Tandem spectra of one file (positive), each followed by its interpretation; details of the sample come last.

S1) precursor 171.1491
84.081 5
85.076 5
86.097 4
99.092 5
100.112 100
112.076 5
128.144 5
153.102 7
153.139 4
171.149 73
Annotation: Fragments: 128.144 C8H18N+, 112.076 C6H10NO+, 100.112 C6H14N+, 99.092 C5H11N2+, 85.076 C4H9N2+, 84.081 C5H10N+. C9H19N2O+; most likely C9H18N2O as [M+H]+. No structure assigned. Estimated probability 0.93. Retention 0.5 min.

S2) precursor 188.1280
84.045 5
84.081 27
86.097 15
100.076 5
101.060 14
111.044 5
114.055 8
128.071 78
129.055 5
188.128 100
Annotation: Fragment formulas: 128.071 C6H10NO2+, 86.097 C5H12N+, 84.081 C5H10N+. Composition C9H18NO3+; not identified further. Estimated probability 0.99. Retention 0.9 min.

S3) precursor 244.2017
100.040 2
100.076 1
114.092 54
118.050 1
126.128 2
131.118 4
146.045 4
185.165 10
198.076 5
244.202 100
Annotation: Fragment formulas: 185.165 C10H21N2O+, 131.118 C6H15N2O+, 126.128 C8H16N+, 114.092 C6H12NO+. Composition C12H26N3O2+; not identified further. Estimated probability 1.00. Retention 0.9 min.

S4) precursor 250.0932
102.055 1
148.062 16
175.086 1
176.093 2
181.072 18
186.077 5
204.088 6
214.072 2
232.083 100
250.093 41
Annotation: Assigned ions: 232.083 C10H10N5O2+, 181.072 C7H9N4O2+. C10H12N5O3+; most likely C10H11N5O3 as [M+H]+. No structure assigned. Estimated probability 0.96. Retention 0.9 min.
Possible structures for C10H11N5O3 [M+H]+ (probability): 0.08 O=C(O)C(=CCNc1ncnc2nc[nH]c12)CO (in silico); 0.06 8,5'-Cyclo-2'-deoxyadenosine, Nc1ncnc2c1nc1n2C2CC(O)C(O2)C1O; 0.86 other

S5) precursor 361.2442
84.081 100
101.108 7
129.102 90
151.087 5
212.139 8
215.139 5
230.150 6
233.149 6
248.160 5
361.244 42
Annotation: Peaks explained: 212.139 C10H18N3O2+, 129.102 C6H13N2O+, 84.081 C5H10N+. C16H33N4O5+; most likely C16H32N4O5 as [M+H]+. No structure assigned. Estimated probability 0.96. Retention 1.0 min.
Possible structures for C16H32N4O5 [M+H]+ (probability): 0.27 Thr-Lys-Leu, CC(C)CC(NC(=O)C(CCCCN)NC(=O)C(N)C(C)O)C(=O)O; 0.05 Thr-Lys-Ile, CCC(C)C(NC(=O)C(CCCCN)NC(=O)C(N)C(C)O)C(=O)O; 0.68 other

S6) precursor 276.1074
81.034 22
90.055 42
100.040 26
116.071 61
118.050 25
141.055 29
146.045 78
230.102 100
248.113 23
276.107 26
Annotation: Assigned ions: 230.102 C10H16NO5+, 146.045 C5H8NO4+, 116.071 C5H10NO2+. Composition C11H18NO7+; not identified further. Estimated probability 1.00. Retention 1.1 min.

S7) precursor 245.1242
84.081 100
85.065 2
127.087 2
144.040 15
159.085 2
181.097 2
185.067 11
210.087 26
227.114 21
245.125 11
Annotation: Fragment formulas: 227.114 C9H15N4O3+, 210.087 C9H12N3O3+, 84.081 C5H10N+. C9H17N4O4+; most likely C9H16N4O4 as [M+H]+. No structure assigned. Estimated probability 0.83. Retention 1.1 min.

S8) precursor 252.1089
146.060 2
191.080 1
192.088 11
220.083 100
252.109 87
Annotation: Peaks explained: 220.083 C9H10N5O2+, 192.088 C8H10N5O+. Composition C10H14N5O3+; not identified further. Estimated probability 0.99. Retention 1.2 min.

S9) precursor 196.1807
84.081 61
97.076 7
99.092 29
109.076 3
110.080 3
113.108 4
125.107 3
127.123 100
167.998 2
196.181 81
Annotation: Main product ions: 127.123 C7H15N2+, 113.108 C6H13N2+, 99.092 C5H11N2+, 97.076 C5H9N2+, 84.081 C5H10N+. Composition C11H22N3+; not identified further. Estimated probability 0.99. Retention 1.2 min.

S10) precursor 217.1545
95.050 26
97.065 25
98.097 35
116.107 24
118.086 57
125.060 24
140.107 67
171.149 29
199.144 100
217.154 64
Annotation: Fragments: 199.144 C10H19N2O2+, 140.107 C8H14NO+. C10H21N2O3+; most likely C10H20N2O3 as [M+H]+. No structure assigned. Estimated probability 0.86. Retention 1.2 min.

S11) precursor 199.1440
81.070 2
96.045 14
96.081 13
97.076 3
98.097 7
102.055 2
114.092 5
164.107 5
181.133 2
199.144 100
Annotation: Fragments: 96.081 C6H10N+, 96.045 C5H6NO+. Composition C10H19N2O2+; not identified further. Estimated probability 0.94. Retention 1.5 min.

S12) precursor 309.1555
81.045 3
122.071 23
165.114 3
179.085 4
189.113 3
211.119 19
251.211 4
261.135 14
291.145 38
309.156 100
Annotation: Fragments: 291.145 C14H19N4O3+, 122.071 C6H8N3+. Tentative composition C14H21N4O4+. Estimated probability 0.67. Retention 1.5 min.

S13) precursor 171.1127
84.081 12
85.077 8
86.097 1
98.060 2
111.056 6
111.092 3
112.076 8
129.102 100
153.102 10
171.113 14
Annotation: Fragment formulas: 153.102 C8H13N2O+, 129.102 C6H13N2O+, 112.076 C6H10NO+, 111.056 C5H7N2O+, 85.077 C4H9N2+, 84.081 C5H10N+. Composition C8H15N2O2+; not identified further. Likely class: Carboxylic acids and derivatives. Estimated probability 1.00. Retention 1.6 min.

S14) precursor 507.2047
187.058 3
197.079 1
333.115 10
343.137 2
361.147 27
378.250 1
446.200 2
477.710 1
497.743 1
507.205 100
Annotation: Main product ions: 361.147 C14H26NaO9+, 343.137 C14H24NaO8+, 333.115 C12H22NaO9+, 197.079 C8H14NaO4+, 187.058 C6H12NaO5+. C20H36NaO13+; most likely C20H36O13 as [M+Na]+. No structure assigned. Estimated probability 0.97. Retention 1.6 min.

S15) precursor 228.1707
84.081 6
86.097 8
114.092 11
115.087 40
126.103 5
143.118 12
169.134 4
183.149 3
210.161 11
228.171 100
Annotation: Main product ions: 210.161 C11H20N3O+, 143.118 C7H15N2O+, 115.087 C5H11N2O+, 114.092 C6H12NO+. C11H22N3O2+; most likely C11H21N3O2 as [M+H]+. No structure assigned. Estimated probability 0.83. Retention 1.6 min.

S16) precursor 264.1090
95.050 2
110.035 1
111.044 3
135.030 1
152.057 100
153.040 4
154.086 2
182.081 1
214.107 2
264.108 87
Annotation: Marker ions: 152.057 protonated guanine. C11H13N5O3, [M+H]+: Filociclovir or an isomer (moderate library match). Nc1nc(=O)c2ncn(C=C3CC3(CO)CO)c2[nH]1. Retention 1.6 min.

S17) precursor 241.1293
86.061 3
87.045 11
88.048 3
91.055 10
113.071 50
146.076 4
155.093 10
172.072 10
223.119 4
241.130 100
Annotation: Assigned ions: 172.072 C6H10N3O3+, 113.071 C5H9N2O+, 91.055 C7H7+, 87.045 C4H7O2+. C10H17N4O3+; most likely C10H16N4O3 as [M+H]+. No structure assigned. Estimated probability 0.76. Retention 1.7 min.

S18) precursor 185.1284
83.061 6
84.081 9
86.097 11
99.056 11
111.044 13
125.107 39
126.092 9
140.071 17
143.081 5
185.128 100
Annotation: Fragment formulas: 140.071 C7H10NO2+, 125.107 C7H13N2+, 111.044 C6H7O2+. Composition C9H17N2O2+; not identified further. Estimated probability 0.96. Retention 1.7 min.

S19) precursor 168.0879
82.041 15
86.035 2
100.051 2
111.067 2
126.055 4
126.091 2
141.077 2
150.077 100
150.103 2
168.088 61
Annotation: Peaks explained: 150.077 C6H8N5+, 82.041 C3H4N3+. C6H10N5O+; most likely C6H9N5O as [M+H]+. No structure assigned. Estimated probability 0.91. Retention 1.9 min.

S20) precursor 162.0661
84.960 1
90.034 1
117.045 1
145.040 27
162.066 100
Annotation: Composition C8H8N3O+; not identified further. Estimated probability 1.00. Retention 1.9 min.
Possible structures for C8H7N3O [M+H]+ (probability): 0.47 2-Amino-3H-quinazolin-4-one, Nc1nc2ccccc2c(=O)[nH]1; 0.53 other

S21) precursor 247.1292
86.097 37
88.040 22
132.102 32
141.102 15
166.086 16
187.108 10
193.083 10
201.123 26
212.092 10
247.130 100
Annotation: Marker ions: 86.097 leucine/isoleucine immonium. Formula C10H18N2O5, ion [M+H]+. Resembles aspartylleucine (CC(C)CC(NC(=O)C(N)CC(=O)O)C(=O)O) but not peak for peak; possibly an isomer. Retention 2.0 min.

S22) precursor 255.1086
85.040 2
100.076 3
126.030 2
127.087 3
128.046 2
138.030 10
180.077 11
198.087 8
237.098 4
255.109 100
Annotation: Peaks explained: 237.098 C10H13N4O3+, 198.087 C8H12N3O3+, 180.077 C8H10N3O2+, 138.030 C5H4N3O2+. Composition C10H15N4O4+; not identified further. Estimated probability 1.00. Retention 2.0 min.

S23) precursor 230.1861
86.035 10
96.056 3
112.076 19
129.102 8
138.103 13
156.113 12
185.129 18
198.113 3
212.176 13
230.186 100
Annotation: Main product ions: 212.176 C11H22N3O+, 185.129 C9H17N2O2+, 156.113 C7H14N3O+, 112.076 C6H10NO+. Composition C11H24N3O2+; not identified further. Estimated probability 0.94. Retention 2.0 min.

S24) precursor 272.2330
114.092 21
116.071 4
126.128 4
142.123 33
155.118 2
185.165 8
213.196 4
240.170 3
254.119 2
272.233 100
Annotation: Fragments: 142.123 C8H16NO+, 114.092 C6H12NO+. C14H30N3O2+; most likely C14H29N3O2 as [M+H]+. No structure assigned. Estimated probability 0.87. Retention 2.1 min.
Possible structures for C14H29N3O2 [M+H]+ (probability): 0.17 CCCC(=O)NCCCCNCCCCNC(C)=O (in silico); 0.83 other

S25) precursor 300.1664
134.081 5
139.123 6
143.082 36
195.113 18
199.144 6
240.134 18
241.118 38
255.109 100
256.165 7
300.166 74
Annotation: Assigned ions: 255.109 C10H15N4O4+, 241.118 C11H17N2O4+, 195.113 C10H15N2O2+, 143.082 C6H11N2O2+. C12H22N5O4+; most likely C12H21N5O4 as [M+H]+. No structure assigned. Estimated probability 0.82. Retention 2.1 min.

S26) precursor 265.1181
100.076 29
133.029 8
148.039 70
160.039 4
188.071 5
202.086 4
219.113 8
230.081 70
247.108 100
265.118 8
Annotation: Main product ions: 247.108 C13H15N2O3+, 230.081 C13H12NO3+, 219.113 C12H15N2O2+, 148.039 C8H6NO2+, 133.029 C8H5O2+, 100.076 C5H10NO+. C13H17N2O4+; most likely C13H16N2O4 as [M+H]+. No structure assigned. Estimated probability 0.96. Retention 2.1 min.

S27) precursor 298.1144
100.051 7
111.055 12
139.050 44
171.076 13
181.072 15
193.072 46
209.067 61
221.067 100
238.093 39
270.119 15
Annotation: Peaks explained: 221.067 C9H9N4O3+, 209.067 C8H9N4O3+. Composition C11H16N5O5+; not identified further. Estimated probability 1.00. Retention 2.2 min.

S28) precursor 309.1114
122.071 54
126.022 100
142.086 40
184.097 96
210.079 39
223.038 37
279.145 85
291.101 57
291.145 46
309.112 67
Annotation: Assigned ions: 291.101 C11H19N2O5S+, 184.097 C9H14NO3+, 142.086 C7H12NO2+, 126.022 C2H8NO3S+. Composition C11H21N2O6S+; not identified further. Estimated probability 0.93. Retention 2.2 min.
Possible structures for C11H22N2O7S [M+H-H2O]+ (probability): 0.20 CC(C)(CO)C(O)C(=O)NCCC(=O)NCCS(=O)(=O)O; 0.80 other

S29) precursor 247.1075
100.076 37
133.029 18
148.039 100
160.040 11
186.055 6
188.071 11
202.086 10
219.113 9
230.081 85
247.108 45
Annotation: Composition C13H15N2O3+; not identified further. Estimated probability 0.99. Retention 2.2 min.

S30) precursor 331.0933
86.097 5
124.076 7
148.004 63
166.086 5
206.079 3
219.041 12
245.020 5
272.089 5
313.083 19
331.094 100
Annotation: Fragments: 313.083 C11H18N2NaO5S+, 219.041 C5H12N2NaO4S+, 124.076 C7H10NO+. C11H20N2NaO6S+; most likely C11H20N2O6S as [M+Na]+. No structure assigned. Estimated probability 0.96. Retention 2.3 min.

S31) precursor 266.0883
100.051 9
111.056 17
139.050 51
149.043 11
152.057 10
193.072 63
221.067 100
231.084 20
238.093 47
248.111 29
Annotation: Main product ions: 221.067 C9H9N4O3+, 193.072 C8H9N4O2+. Composition C10H12N5O4+; not identified further. Estimated probability 0.97. Retention 2.3 min.

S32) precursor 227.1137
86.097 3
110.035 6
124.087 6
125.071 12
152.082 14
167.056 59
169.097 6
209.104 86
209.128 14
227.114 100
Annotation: Peaks explained: 209.104 C9H13N4O2+, 167.056 C6H7N4O2+, 152.082 C7H10N3O+, 125.071 C6H9N2O+. C9H15N4O3+; most likely C9H14N4O3 as [M+H]+. No structure assigned. Estimated probability 0.93. Retention 2.3 min.

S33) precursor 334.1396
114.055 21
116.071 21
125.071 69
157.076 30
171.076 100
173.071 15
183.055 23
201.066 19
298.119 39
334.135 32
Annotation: Fragments: 298.119 C16H16N3O3+, 183.055 C11H7N2O+, 171.076 C7H11N2O3+, 157.076 C10H9N2+, 125.071 C6H9N2O+, 116.071 C5H10NO2+. C16H20N3O5+; most likely C16H19N3O5 as [M+H]+. No structure assigned. Estimated probability 0.97. Retention 2.3 min.
Possible structures for C16H19N3O5 [M+H]+ (probability): 0.18 NC(CC1(O)C(=O)Nc2ccccc21)C(=O)N1CCCC1C(=O)O (in silico); 0.82 other

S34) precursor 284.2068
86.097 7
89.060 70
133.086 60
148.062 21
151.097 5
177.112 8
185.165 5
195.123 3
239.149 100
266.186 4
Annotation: Fragment formulas: 239.149 C10H23O6+, 133.086 C6H13O3+, 89.060 C4H9O2+. Composition C12H30NO6+; not identified further. Likely class: Organooxygen compounds. Estimated probability 0.98. Retention 2.4 min.

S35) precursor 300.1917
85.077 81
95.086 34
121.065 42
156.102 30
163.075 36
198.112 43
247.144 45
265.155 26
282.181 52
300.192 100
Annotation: Main product ions: 282.181 C14H24N3O3+, 247.144 C14H19N2O2+, 198.112 C10H16NO3+, 85.077 C4H9N2+. Tentative composition C14H26N3O4+. Estimated probability 0.77. Retention 2.4 min.

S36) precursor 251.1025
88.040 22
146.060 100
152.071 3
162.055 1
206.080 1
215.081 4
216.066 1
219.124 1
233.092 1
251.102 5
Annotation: Assigned ions: 146.060 C9H8NO+, 88.040 C3H6NO2+. C12H15N2O4+; most likely C12H14N2O4 as [M+H]+. No structure assigned. Estimated probability 0.80. Retention 2.4 min.
Possible structures for C12H14N2O4 [M+H]+ (probability): 0.10 COC(=O)C(N)CC1(O)C(=O)Nc2ccccc21 (in silico); 0.90 other

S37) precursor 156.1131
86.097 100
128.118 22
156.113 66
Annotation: C7H14N3O+; most likely C7H13N3O as [M+H]+. No structure assigned. Estimated probability 0.98. Retention 2.5 min.
Possible structures for C7H13N3O [M+H]+ (probability): 0.15 2-amino-4-butyl-1,4-dihydroimidazol-5-one, CCCCC1N=C(N)NC1=O; 0.10 2-amino-4,4-diethyl-1H-imidazol-5-one, CCC1(CC)N=C(N)NC1=O; 0.05 2-amino-4-(2-methylpropyl)-1,4-dihydroimidazol-5-one, CC(C)CC1N=C(N)NC1=O; 0.70 other

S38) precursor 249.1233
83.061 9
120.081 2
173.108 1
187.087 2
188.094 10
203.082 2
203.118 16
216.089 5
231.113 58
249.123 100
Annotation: Peaks explained: 231.113 C13H15N2O2+, 203.118 C12H15N2O+, 83.061 C4H7N2+. C13H17N2O3+; most likely C13H16N2O3 as [M+H]+. No structure assigned. Estimated probability 0.87. Retention 2.5 min.
Possible structures for C13H16N2O3 [M+H]+ (probability): 0.05 Cc1c(N)c(O)c2c(C)c3n(c2c1O)CCC3O; 0.05 Cc1c(CO)c2c(n1C)C(=O)C=C(N(C)C)C2=O; 0.03 CC1=C(N2CC2)C(=O)C(CCO)=C(N2CC2)C1=O; 0.87 other

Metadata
Source given for the study: environmental samples
Acquired on: Q Exactive
Preparation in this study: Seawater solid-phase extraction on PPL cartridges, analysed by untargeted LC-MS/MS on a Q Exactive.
Extract: PPL solid-phase extraction
Material: coastal sea water DOM
Data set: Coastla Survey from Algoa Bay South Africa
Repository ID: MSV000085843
